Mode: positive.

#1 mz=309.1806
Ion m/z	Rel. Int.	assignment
69.0343	4	C4H5O+
69.0707	6	C5H9+
72.0816	18	C4H10N+
96.0451	59	C5H6NO+
97.0291	5	C5H5O2+
115.0396	3
116.0712	15	C5H10NO2+ loss of C11H15NO2
118.0868	19	C5H12NO2+ loss of C11H13NO2
145.0290	9	C9H5O2+ loss of C7H20N2O2
168.1389	7	C10H18NO+ loss of C6H7NO3
177.0551	100	C10H9O3+ loss of C6H16N2O
178.0588	5
221.0428	5
309.1819	92	C16H25N2O4+ precursor
The ion is C16H25N2O4+. Confidence 0.96. Retention 453 s.

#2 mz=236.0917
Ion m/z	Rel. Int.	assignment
70.0659	29	C4H8N+ loss of C8H6O4
86.0607	24	C4H8NO+ loss of C8H6O3
96.0451	60	C5H6NO+ loss of C7H8O3
99.0812	81	C6H11O+ loss of C6H3NO3
112.0762	29	C6H10NO+ loss of C6H4O3
141.0914	53
149.0605	30	C9H9O2+ loss of C3H5NO2
165.0789	26	C9H11NO2+•
177.1035	21
190.0987	27
194.1181	30
218.0816	33	C12H12NO3+ loss of H2O
219.0291	24
236.0931	100	C12H14NO4+ precursor
C12H14NO4+; most likely C12H13NO4 as [M+H]+. No structure assigned. Confidence 0.81. Retention 454 s.

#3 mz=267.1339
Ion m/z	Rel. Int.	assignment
70.0659	14	C4H8N+ loss of C9H11NO4
72.0815	16	C4H10N+ loss of C9H9NO4
74.0609	95	C3H8NO+ loss of C10H11NO3
86.0971	13	C5H12N+ loss of C8H7NO4
120.0811	23	C8H10N+ loss of C5H9NO4
166.0868	63	C9H12NO2+ loss of C4H7NO2
189.1030	15	C11H13N2O+ loss of C2H6O3
193.1341	16	C11H17N2O+ loss of C2H2O3
194.1184	25	C11H16NO2+ loss of C2H3NO2
203.1198	13	C12H15N2O+ loss of CH2O2 + H2O
221.1293	48	C12H17N2O2+ loss of CH2O2
239.1405	15	C12H19N2O3+ loss of CO
249.1241	100	C13H17N2O3+ loss of H2O
267.1376	89	C13H19N2O4+ precursor
The ion is C13H19N2O4+. Class: Carboxylic acids and derivatives. Confidence 1.00. Retention 455 s.

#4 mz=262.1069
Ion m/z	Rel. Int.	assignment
70.0660	100	C4H8N+ loss of C10H8O4
86.0972	9
116.0711	11	C5H10NO2+ loss of C9H6O2
120.0813	32	C8H10N+ loss of C6H6O4
130.0504	6	C5H8NO3+ loss of C9H8O
132.0813	20	C9H10N+ loss of C5H6O4
136.0761	9	C8H10NO+ loss of C6H6O3
161.1081	4
189.1028	29
216.1018	19
217.0989	4
234.1134	13	C13H16NO3+ loss of CO
244.0973	20	C14H14NO3+ loss of H2O
262.1077	73	C14H16NO4+ precursor
The ion is C14H16NO4+. Confidence 0.96. Retention 455 s.

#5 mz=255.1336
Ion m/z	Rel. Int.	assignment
135.0921	10	C8H11N2+ loss of C4H8O4
139.0871	8	C7H11N2O+ loss of C5H8O3
147.0921	7	C9H11N2+ loss of C3H8O4
151.0871	15	C8H11N2O+ loss of C4H8O3
165.1028	13	C9H13N2O+ loss of C3H6O3
177.1028	59	C10H13N2O+ loss of C2H6O3
181.1341	14	C10H17N2O+ loss of C2H2O3
191.1185	13	C11H15N2O+ loss of CH2O2 + H2O
193.0979	13	C10H13N2O2+ loss of C2H6O2
195.1133	35	C10H15N2O2+ loss of C2H4O2
209.1295	9	C11H17N2O2+ loss of CH2O2
211.1084	12	C10H15N2O3+ loss of C2H4O
237.1242	45	C12H17N2O3+ loss of H2O
255.1355	100	C12H19N2O4+ precursor
The ion is C12H19N2O4+. Confidence 0.99. Retention 458 s.

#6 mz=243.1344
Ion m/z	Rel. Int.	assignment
70.0659	100	C4H8N+ loss of C7H11NO4
81.0342	4	C5H5O+ loss of C6H14N2O3
84.0452	6	C4H6NO+ loss of C7H13NO3
86.0972	24	C5H12N+ loss of C6H7NO4
98.0609	5	C5H8NO+ loss of C6H11NO3
102.0556	10	C4H8NO2+ loss of C7H11NO2
126.0554	5	C6H8NO2+ loss of C5H11NO2
132.1024	5	C6H14NO2+ loss of C5H5NO2
135.0446	5	C8H7O2+ loss of C3H12N2O2
146.1180	11	C7H16NO2+ loss of C4H3NO2
169.1341	12	C9H17N2O+ loss of C2H2O3
197.1286	12	C10H17N2O2+ loss of CH2O2
215.0838	6
225.0988	3
The ion is C11H19N2O4+. Confidence 1.00. Retention 459 s.

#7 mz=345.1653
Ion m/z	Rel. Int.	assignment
70.0659	4
86.0972	6	C5H12N+
137.0602	6	C8H9O2+
158.0822	3
168.0660	100	C8H10NO3+ loss of C7H15NO4
186.0766	50	C8H12NO4+ loss of C7H13NO3
196.0609	12	C9H10NO4+ loss of C6H15NO3
235.1451	4
281.1505	50	C14H21N2O4+ loss of CH2O2 + H2O
299.1620	17	C14H23N2O5+ loss of CH2O2
300.0872	4
327.1571	69	C15H23N2O6+ loss of H2O
328.0828	4
328.1613	3
C15H25N2O7+; most likely C15H24N2O7 as [M+H]+. No structure assigned. Confidence 0.96. Retention 459 s.

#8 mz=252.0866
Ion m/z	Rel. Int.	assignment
69.0707	12	C5H9+ loss of C7H5NO5
73.0292	4
73.0656	6	C4H9O+ loss of C8H5NO4
85.0656	15	C5H9O+ loss of C7H5NO4
86.0971	4
97.0655	4
138.0554	100	C7H8NO2+ loss of C5H6O3
142.0504	8	C6H8NO3+ loss of C6H6O2
156.0659	5	C7H10NO3+ loss of C5H4O2
177.0551	5	C10H9O3+ loss of C2H5NO2
206.0825	8	C11H12NO3+ loss of CH2O2
234.1135	6
234.1502	5
252.0892	7	C12H14NO5+ precursor
The ion is C12H14NO5+. Confidence 1.00. Retention 462 s.

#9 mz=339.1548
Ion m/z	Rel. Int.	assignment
70.0660	90	C4H8N+
72.0816	15	C4H10N+
81.0344	14	C5H5O+
86.0972	88	C5H12N+
97.0289	15	C5H5O2+
126.0556	28	C6H8NO2+
132.1024	53	C6H14NO2+
177.0553	82	C10H9O3+ loss of C6H14N2O3
181.0978	100	C9H13N2O2+ loss of C7H10O4
209.0929	55	C10H13N2O3+ loss of C6H10O3
293.1203	16
293.1508	42	C15H21N2O4+ loss of CH2O2
321.1436	21
322.1566	16
The ion is C16H23N2O6+. Confidence 0.94. Retention 462 s.

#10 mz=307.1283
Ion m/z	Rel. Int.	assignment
70.0660	43	C4H8N+
96.0451	36	C5H6NO+
109.0292	24	C6H5O2+ loss of C9H14N2O3
114.0555	24	C5H8NO2+ loss of C10H11NO3
116.0712	51	C5H10NO2+ loss of C10H9NO3
120.0814	69	C8H10N+ loss of C7H9NO5
132.0811	28	C9H10N+ loss of C6H9NO5
147.0447	23	C9H7O2+ loss of C6H12N2O3
189.1028	100	C11H13N2O+ loss of C4H6O4
211.1448	81
217.0992	42
261.1240	58	C14H17N2O3+ loss of CH2O2
263.1049	29	C13H15N2O4+ loss of C2H4O
307.1312	59	C15H19N2O5+ precursor
C15H19N2O5+; most likely C15H18N2O5 as [M+H]+. No structure assigned. Confidence 0.86. Retention 463 s.

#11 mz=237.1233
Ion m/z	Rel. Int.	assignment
70.0662	3	C4H8N+ loss of C8H9NO3
120.0814	4	C8H10N+ loss of C4H7NO3
124.0764	6	C7H10NO+ loss of C5H7NO2
147.0924	3	C9H11N2+ loss of C3H6O3
159.0928	4	C10H11N2+ loss of C2H6O3
164.0717	4	C9H10NO2+ loss of C3H7NO
177.0550	4	C10H9O3+ loss of C2H8N2
177.1031	35	C10H13N2O+ loss of C2H4O2
181.1345	12	C10H17N2O+ loss of C2O2
192.0661	6	C10H10NO3+ loss of C2H7N
209.1293	6	C11H17N2O2+ loss of CO
219.1137	7	C12H15N2O2+ loss of H2O
220.1334	4
237.1243	100	C12H17N2O3+ precursor
The ion is C12H17N2O3+. Confidence 0.99. Retention 463 s.

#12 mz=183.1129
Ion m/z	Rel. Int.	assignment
121.0767	2
123.0922	10	C7H11N2+ loss of C2H4O2
135.0922	11	C8H11N2+ loss of CH4O2
139.0871	3	C7H11N2O+ loss of C2H4O
141.0552	1
165.1027	67	C9H13N2O+ loss of H2O
183.1133	100	C9H15N2O2+ precursor
The ion is C9H15N2O2+. Confidence 0.99. Retention 464 s.

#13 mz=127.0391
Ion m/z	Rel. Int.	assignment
53.0394	3	C4H5+ loss of C2H2O3
55.0187	5	C3H3O+ loss of C3H4O2
55.0550	1
57.0344	1
71.0500	5	C4H7O+ loss of C2O2
81.0343	7	C5H5O+ loss of CH2O2
82.0659	6
99.0447	2	C5H7O2+ loss of CO
100.0764	1
109.0291	19	C6H5O2+ loss of H2O
109.0481	4
110.0242	1
110.0607	1
127.0396	100	C6H7O3+ precursor
The ion is C6H7O3+. Confidence 1.00. Retention 464 s.

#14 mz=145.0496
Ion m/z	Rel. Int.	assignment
53.0394	4	C4H5+ loss of C2H4O4
55.0187	3
57.0343	3
62.9300	4
71.0500	22	C4H7O+ loss of C2H2O3
81.0343	8	C5H5O+ loss of CH2O2 + H2O
85.0294	6	C4H5O2+ loss of C2H4O2
99.0448	100	C5H7O2+ loss of CH2O2
103.9562	8
121.9667	39
127.0396	31	C6H7O3+ loss of H2O
145.0503	21	C6H9O4+ precursor
The ion is C6H9O4+. Confidence 1.00. Retention 464 s.

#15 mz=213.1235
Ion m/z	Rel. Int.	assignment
61.0293	2
70.0660	23	C4H8N+ loss of C6H9NO3
116.0712	6	C5H10NO2+ loss of C5H7NO
123.0923	2
135.0921	21	C8H11N2+ loss of C2H6O3
147.0920	2
149.1078	7	C9H13N2+ loss of CH2O2 + H2O
151.0871	3	C8H11N2O+ loss of C2H6O2
165.1028	3	C9H13N2O+ loss of CH4O2
177.1029	43	C10H13N2O+ loss of 2 H2O
185.0717	3
195.0549	2
195.1133	36	C10H15N2O2+ loss of H2O
213.1240	100	C10H17N2O3+ precursor
The ion is C10H17N2O3+. Class: Diazines. Possibly formed in the source. Confidence 1.00. Retention 465 s.

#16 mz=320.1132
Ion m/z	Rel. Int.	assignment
70.0661	14	C4H8N+
86.0973	9	C5H12N+
95.0499	10	C6H7O+
102.0558	25	C4H8NO2+
124.0399	100	C6H6NO2+ loss of C10H12O4
128.0712	52	C6H10NO2+ loss of C10H8O4
142.0504	9	C6H8NO3+ loss of C10H10O3
179.1075	14	C11H15O2+ loss of C5H3NO4
192.1027	12	C11H14NO2+ loss of C5H4O4
285.1245	10
297.1046	11
302.1059	10
303.1364	13
320.1136	24	C16H18NO6+ precursor
Ion formula probably C16H18NO6+. Confidence 0.87. Retention 466 s.

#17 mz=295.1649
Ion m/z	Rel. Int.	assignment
60.0453	4	C2H6NO+
70.0660	5	C4H8N+
86.0973	13	C5H12N+
102.0559	3	C4H8NO2+ loss of C11H15NO2
110.0605	4	C6H8NO+ loss of C9H15NO3
120.0814	25	C8H10N+ loss of C7H13NO4
136.0762	6	C8H10NO+ loss of C7H13NO3
154.0869	3	C8H12NO2+ loss of C7H11NO2
165.1025	3	C9H13N2O+ loss of C6H10O3
166.0869	19	C9H12NO2+ loss of C6H11NO2
249.1606	9	C14H21N2O2+ loss of CH2O2
260.0706	6
278.1401	4	C15H20NO4+ loss of NH3
295.1667	100	C15H23N2O4+ precursor
C15H23N2O4+; most likely C15H22N2O4 as [M+H]+. No structure assigned. Confidence 0.94. Retention 467 s.

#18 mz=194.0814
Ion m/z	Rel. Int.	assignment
70.0660	4	C4H8N+ loss of C6H4O3
98.0607	100	C5H8NO+ loss of C5H4O2
120.0813	3
126.0555	20	C6H8NO2+ loss of C4H4O
166.0867	2
194.0818	26	C10H12NO3+ precursor
Ion formula probably C10H12NO3+. Confidence 0.71. Retention 467 s.

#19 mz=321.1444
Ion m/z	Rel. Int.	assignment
70.0660	10	C4H8N+
128.0712	52	C6H10NO2+ loss of C10H11NO3
171.0924	8	C11H11N2+ loss of C5H10O5
178.0869	10	C10H12NO2+ loss of C6H9NO3
225.1031	14	C14H13N2O+ loss of C2H8O4
239.1183	8	C15H15N2O+ loss of CH6O4
243.1137	21	C14H15N2O2+ loss of C2H6O3
257.1291	7	C15H17N2O2+ loss of CH2O2 + H2O
261.1242	10	C14H17N2O3+ loss of C2H4O2
267.1137	15	C16H15N2O2+ loss of 3 H2O
273.1245	8	C15H17N2O3+ loss of CH4O2
285.1245	35	C16H17N2O3+ loss of 2 H2O
303.1353	45	C16H19N2O4+ loss of H2O
321.1458	100	C16H21N2O5+ precursor
C16H21N2O5+; most likely C16H20N2O5 as [M+H]+. No structure assigned. Confidence 0.86. Retention 469 s.

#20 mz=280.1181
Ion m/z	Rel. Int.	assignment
70.0660	25	C4H8N+
86.0972	100	C5H12N+ loss of C9H6O5
87.1005	43
166.0872	19	C9H12NO2+ loss of C5H6O3
178.0863	11	C10H12NO2+ loss of C4H6O3
191.0573	9
192.0658	11	C10H10NO3+ loss of C4H8O2
220.0969	26	C12H14NO3+ loss of C2H4O2
234.1135	39	C13H16NO3+ loss of CH2O2
244.0975	13	C14H14NO3+ loss of 2 H2O
262.1079	55	C14H16NO4+ loss of H2O
262.1454	14
263.1386	9
280.1193	69	C14H18NO5+ precursor
C14H18NO5+; most likely C14H17NO5 as [M+H]+. No structure assigned. Confidence 0.92. Retention 470 s.

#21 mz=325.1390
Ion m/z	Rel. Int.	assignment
70.0660	17	C4H8N+
72.0816	41	C4H10N+
86.0972	16	C5H12N+
112.0400	100	C5H6NO2+
116.0713	28	C5H10NO2+
118.0870	38	C5H12NO2+
120.0814	13	C8H10N+
150.0919	66	C9H12NO+ loss of C6H9NO5
166.0871	18	C9H12NO2+ loss of C6H9NO4
168.1394	13	C10H18NO+ loss of C5H3NO5
178.0869	20	C10H12NO2+ loss of C5H9NO4
211.1451	36	C11H19N2O2+ loss of C4H2O4
279.1714	24
307.1679	22
C15H21N2O6+; most likely C15H20N2O6 as [M+H]+. No structure assigned. Confidence 0.83. Retention 472 s.

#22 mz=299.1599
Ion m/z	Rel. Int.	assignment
70.0660	14	C4H8N+
72.0816	19	C4H10N+
86.0973	22	C5H12N+
154.0869	48	C8H12NO2+ loss of C6H11NO3
158.1181	17	C8H16NO2+ loss of C6H7NO3
175.1234	18	C11H15N2+ loss of C3H8O5
177.1029	14	C10H13N2O+ loss of C4H10O4
179.1187	100	C10H15N2O+ loss of C4H8O4
182.1187	14	C10H16NO2+ loss of C4H7NO3
203.1188	26	C12H15N2O+ loss of C2H8O4
221.1295	100	C12H17N2O2+ loss of C2H6O3
253.1556	14	C13H21N2O3+ loss of CH2O2
281.1511	30	C14H21N2O4+ loss of H2O
282.1376	19
The ion is C14H23N2O5+. Confidence 0.99. Retention 473 s.

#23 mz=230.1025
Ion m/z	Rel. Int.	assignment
70.0660	21	C4H8N+ loss of C6H8O5
71.0693	6
72.0817	94	C4H10N+ loss of C6H6O5
86.0973	100	C5H12N+ loss of C5H4O5
98.0610	7	C5H8NO+ loss of C5H8O4
101.0606	5	C5H9O2+ loss of C5H7NO3
128.1076	9	C7H14NO+ loss of C3H2O4
132.1024	5	C6H14NO2+ loss of C4H2O3
188.0932	5	C8H14NO4+ loss of C2H2O
194.0824	8	C10H12NO3+ loss of 2 H2O
202.0879	7
203.0707	12
212.1089	26
212.1298	7
C10H16NO5+; most likely C10H15NO5 as [M+H]+. No structure assigned. Class: Carboxylic acids and derivatives. Confidence 0.84. Retention 473 s.

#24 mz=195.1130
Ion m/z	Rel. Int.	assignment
70.0660	10	C4H8N+ loss of C6H7NO2
98.0608	4	C5H8NO+ loss of C5H7NO
99.0641	2
123.0924	1	C7H11N2+ loss of C3H4O2
135.0921	4	C8H11N2+ loss of C2H4O2
147.0921	2	C9H11N2+ loss of CH4O2
149.0714	1	C8H9N2O+ loss of C2H6O
149.1078	7	C9H13N2+ loss of CH2O2
153.0550	6
159.0923	1	C10H11N2+ loss of 2 H2O
177.0555	2
177.1029	16	C10H13N2O+ loss of H2O
178.0867	1	C10H12NO2+ loss of NH3
195.1129	100	C10H15N2O2+ precursor
The ion is C10H15N2O2+. Confidence 0.99. Retention 474 s.

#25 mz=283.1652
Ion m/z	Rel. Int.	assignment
135.0922	6	C8H11N2+ loss of C6H12O4
144.1027	2
149.1079	6	C9H13N2+ loss of C5H10O4
151.0871	4
165.1031	2
177.1028	40	C10H13N2O+ loss of C4H10O3
195.1133	100	C10H15N2O2+ loss of C4H8O2
265.1553	16	C14H21N2O3+ loss of H2O
283.1690	14	C14H23N2O4+ precursor
The ion is C14H23N2O4+. Confidence 0.99. Retention 475 s.

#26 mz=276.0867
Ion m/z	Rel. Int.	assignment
81.0343	21	C5H5O+ loss of C9H9NO4
112.0401	40	C5H6NO2+ loss of C9H8O3
119.0497	27	C8H7O+ loss of C6H7NO4
123.0446	53	C7H7O2+ loss of C7H7NO3
147.0446	62	C9H7O2+ loss of C5H7NO3
147.0922	55
149.1080	19
152.0348	18	C7H6NO3+ loss of C7H8O2
165.0552	100	C9H9O3+ loss of C5H5NO2
230.0822	55	C13H12NO3+ loss of CH2O2
230.1321	19
258.0769	72	C14H12NO4+ loss of H2O
258.1131	51
276.0881	76	C14H14NO5+ precursor
C14H14NO5+; most likely C14H13NO5 as [M+H]+. No structure assigned. Confidence 0.85. Retention 475 s.

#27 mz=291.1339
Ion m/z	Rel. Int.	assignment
81.0343	9	C5H5O+
97.0291	12	C5H5O2+ loss of C10H14N2O2
109.0291	100	C6H5O2+ loss of C9H14N2O2
120.0812	10	C8H10N+ loss of C7H9NO4
177.0552	8	C10H9O3+ loss of C5H10N2O
210.0483	6
213.1026	6	C13H13N2O+ loss of C2H6O3
214.0869	8	C13H12NO2+ loss of C2H7NO2
231.1136	13	C13H15N2O2+ loss of C2H4O2
244.0975	7	C14H14NO3+ loss of CH5NO
245.1013	9
246.1126	15	C14H16NO3+ loss of CH3NO
273.1244	36	C15H17N2O3+ loss of H2O
291.1368	71	C15H19N2O4+ precursor
The ion is C15H19N2O4+. Confidence 0.99. Retention 478 s.

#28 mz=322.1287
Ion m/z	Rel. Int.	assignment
70.0660	75	C4H8N+
81.0343	28	C5H5O+
86.0973	18	C5H12N+
110.0603	14	C6H8NO+
150.0555	22	C8H8NO2+ loss of C8H12O4
178.0868	16	C10H12NO2+ loss of C6H8O4
190.0865	13	C11H12NO2+ loss of C5H8O4
223.0792	14
244.0975	19	C14H14NO3+ loss of C2H6O3
262.1076	24	C14H16NO4+ loss of C2H4O2
276.1253	17	C15H18NO4+ loss of CH2O2
276.1715	18
286.1079	15	C16H16NO4+ loss of 2 H2O
304.1190	100	C16H18NO5+ loss of H2O
C16H20NO6+; most likely C16H19NO6 as [M+H]+. No structure assigned. Confidence 0.83. Retention 480 s.

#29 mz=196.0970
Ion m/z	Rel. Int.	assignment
70.0659	4	C4H8N+ loss of C6H6O3
72.0816	6	C4H10N+ loss of C6H4O3
113.9642	2
124.0398	4	C6H6NO2+ loss of C4H8O
125.0239	12	C6H5O3+ loss of C4H9N
126.0555	28	C6H8NO2+ loss of C4H6O
136.0761	2	C8H10NO+ loss of C2H4O2
137.0602	5	C8H9O2+ loss of C2H5NO
150.0918	3	C9H12NO+ loss of CH2O2
169.1340	3
178.0870	5	C10H12NO2+ loss of H2O
178.1061	3
179.0705	3	C10H11O3+ loss of NH3
196.0974	100	C10H14NO3+ precursor
C10H14NO3+; most likely C10H13NO3 as [M+H]+. No structure assigned. Confidence 0.86. Retention 480 s.

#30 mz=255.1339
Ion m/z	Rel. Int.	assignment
86.0972	13	C5H12N+ loss of C7H7NO4
135.0922	16	C8H11N2+ loss of C4H8O4
142.0504	16	C6H8NO3+ loss of C6H11NO
149.1078	12	C9H13N2+ loss of C3H6O4
151.0869	10	C8H11N2O+ loss of C4H8O3
159.0923	9	C10H11N2+ loss of C2H8O4
165.1028	15	C9H13N2O+ loss of C3H6O3
177.1028	100	C10H13N2O+ loss of C2H6O3
195.1133	66	C10H15N2O2+ loss of C2H4O2
209.1290	12	C11H17N2O2+ loss of CH2O2
213.1242	13	C10H17N2O3+ loss of C2H2O
227.0906	14
237.1242	77	C12H17N2O3+ loss of H2O
255.1358	47	C12H19N2O4+ precursor
The ion is C12H19N2O4+. Confidence 1.00. Retention 481 s.

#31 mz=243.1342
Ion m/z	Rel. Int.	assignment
70.0660	24	C4H8N+ loss of C7H11NO4
84.0453	23	C4H6NO+ loss of C7H13NO3
86.0972	86	C5H12N+ loss of C6H7NO4
102.0557	35	C4H8NO2+ loss of C7H11NO2
113.0716	30	C5H9N2O+ loss of C6H10O3
132.1024	22	C6H14NO2+ loss of C5H5NO2
141.0665	100	C6H9N2O2+ loss of C5H10O2
144.1026	79	C7H14NO2+ loss of C4H5NO2
169.1344	21	C9H17N2O+ loss of C2H2O3
197.1009	39
197.1293	64	C10H17N2O2+ loss of CH2O2
201.1240	40	C9H17N2O3+ loss of C2H2O
215.0835	19
215.1187	24
The ion is C11H19N2O4+. Confidence 1.00. Retention 482 s.

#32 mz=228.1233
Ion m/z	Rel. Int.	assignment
70.0660	24	C4H8N+ loss of C7H10O4
86.0609	6	C4H8NO+ loss of C7H10O3
86.0972	7	C5H12N+ loss of C6H6O4
112.0764	10	C6H10NO+ loss of C5H8O3
116.0713	4	C5H10NO2+ loss of C6H8O2
141.0916	8	C8H13O2+ loss of C3H5NO2
151.0872	7
168.1025	4	C9H14NO2+ loss of C2H4O2
182.0979	4
182.1181	27	C10H16NO2+ loss of CH2O2
193.0982	5
200.0902	7
210.0751	5
228.1238	100	C11H18NO4+ precursor
C11H18NO4+; most likely C11H17NO4 as [M+H]+. No structure assigned. Class: Carboxylic acids and derivatives. Confidence 0.86. Retention 482 s.

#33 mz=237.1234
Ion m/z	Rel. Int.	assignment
84.0451	11	C4H6NO+ loss of C8H11NO2
98.0972	29	C6H12N+ loss of C6H5NO3
120.0813	15	C8H10N+ loss of C4H7NO3
163.0875	17	C9H11N2O+ loss of C3H6O2
166.0868	10	C9H12NO2+ loss of C3H5NO
177.1033	29	C10H13N2O+ loss of C2H4O2
181.1341	9	C10H17N2O+ loss of C2O2
191.0820	10	C10H11N2O2+ loss of C2H6O
191.1188	27	C11H15N2O+ loss of CH2O2
192.0665	8	C10H10NO3+ loss of C2H7N
192.1034	8	C11H14NO2+ loss of CH3NO
209.1294	18	C11H17N2O2+ loss of CO
219.0644	8
237.1240	100	C12H17N2O3+ precursor
The ion is C12H17N2O3+. Confidence 0.99. Retention 486 s.

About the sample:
Source given for the study: cereal vinegar sediment (food)
Mass spectrometer: Q Exactive HF-X
Study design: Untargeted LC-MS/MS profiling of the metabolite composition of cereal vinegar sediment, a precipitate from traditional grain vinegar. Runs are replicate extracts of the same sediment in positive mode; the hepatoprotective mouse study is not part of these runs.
Run details: method: positive mode, HSS T3, Q Exactive HF-X; extract: 80% methanol; material: cereal vinegar sediment
Project: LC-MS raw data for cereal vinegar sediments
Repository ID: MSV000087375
